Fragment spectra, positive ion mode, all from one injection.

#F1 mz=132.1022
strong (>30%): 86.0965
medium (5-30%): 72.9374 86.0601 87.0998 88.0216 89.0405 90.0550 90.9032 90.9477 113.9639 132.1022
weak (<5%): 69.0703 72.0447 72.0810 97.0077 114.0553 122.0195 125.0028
Fragments: 90.0550 C3H8NO2+, 86.0965 C5H12N+, 86.0601 C4H8NO+. Likely formula C6H13NO2 ([M+H]+, ion C6H14NO2+). Likely class: Carboxylic acids and derivatives. Retention 0.3 min.
Ranked candidates for C6H13NO2 [M+H]+: Leucine, CC(C)CC(N)C(=O)O: 0.22 | Isoleucine, CCC(C)C(N)C(=O)O: 0.12 | Norleucine, CCCCC(N)C(=O)O: 0.05 | none of these: 0.61

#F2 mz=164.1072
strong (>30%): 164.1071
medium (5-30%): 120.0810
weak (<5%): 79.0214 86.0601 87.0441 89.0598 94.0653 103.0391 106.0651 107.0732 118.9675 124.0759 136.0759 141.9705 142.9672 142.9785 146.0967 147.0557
Main product ions: 146.0967 C10H12N+, 136.0759 C8H10NO+, 124.0759 C7H10NO+, 120.0810 C8H10N+, 106.0651 C7H8N+, 86.0601 C4H8NO+. Ion formula C10H14NO+; adduct and structure open. Retention 0.4 min.

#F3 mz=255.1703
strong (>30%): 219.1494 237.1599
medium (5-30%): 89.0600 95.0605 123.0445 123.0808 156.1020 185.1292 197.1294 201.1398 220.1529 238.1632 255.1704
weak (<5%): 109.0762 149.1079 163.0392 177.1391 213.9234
Fragments: 237.1599 C13H21N2O2+, 219.1494 C13H19N2O+, 156.1020 C8H14NO2+. Likely formula C13H22N2O3 ([M+H]+, ion C13H23N2O3+). Retention 0.6 min.

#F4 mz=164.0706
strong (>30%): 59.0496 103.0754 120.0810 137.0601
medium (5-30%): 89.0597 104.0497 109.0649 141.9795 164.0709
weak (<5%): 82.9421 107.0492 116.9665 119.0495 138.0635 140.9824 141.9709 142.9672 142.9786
Fragment formulas: 137.0601 C8H9O2+, 120.0810 C8H10N+, 59.0496 C3H7O+. Likely formula C9H9NO2 ([M+H]+, ion C9H10NO2+). Retention 0.7 min.

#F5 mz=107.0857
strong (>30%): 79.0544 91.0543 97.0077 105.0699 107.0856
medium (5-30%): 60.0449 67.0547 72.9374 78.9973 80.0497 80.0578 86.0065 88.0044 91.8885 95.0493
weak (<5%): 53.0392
Main product ions: 91.0543 C7H7+, 79.0544 C6H7+, 67.0547 C5H7+, 53.0392 C4H5+. Ion formula C8H11+; adduct and structure open. Retention 0.9 min.

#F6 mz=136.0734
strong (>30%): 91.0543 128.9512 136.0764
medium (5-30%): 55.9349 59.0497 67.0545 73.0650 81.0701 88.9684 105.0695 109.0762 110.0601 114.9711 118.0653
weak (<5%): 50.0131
Fragments: 118.0653 C8H8N+, 110.0601 C6H8NO+, 91.0543 C7H7+. Ion formula C8H10NO+; adduct and structure open. Retention 1.1 min.

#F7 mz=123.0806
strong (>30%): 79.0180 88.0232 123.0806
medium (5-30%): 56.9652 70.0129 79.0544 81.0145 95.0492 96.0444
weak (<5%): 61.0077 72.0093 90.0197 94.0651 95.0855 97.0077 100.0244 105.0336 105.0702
Peaks explained: 95.0492 C6H7O+, 79.0544 C6H7+, 79.0180 C5H3O+. Likely formula C8H10O ([M+H]+, ion C8H11O+). Retention 1.5 min.

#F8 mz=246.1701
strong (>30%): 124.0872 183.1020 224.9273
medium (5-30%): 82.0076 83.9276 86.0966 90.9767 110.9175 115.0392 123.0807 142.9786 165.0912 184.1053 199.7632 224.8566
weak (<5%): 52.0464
Peaks explained: 183.1020 C10H15O3+, 165.0912 C10H13O2+, 123.0807 C8H11O+, 115.0392 C5H7O3+. Likely formula C12H20O4 ([M+NH4]+, ion C12H24NO4+). Retention 1.7 min.

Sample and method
Run details: blank injection
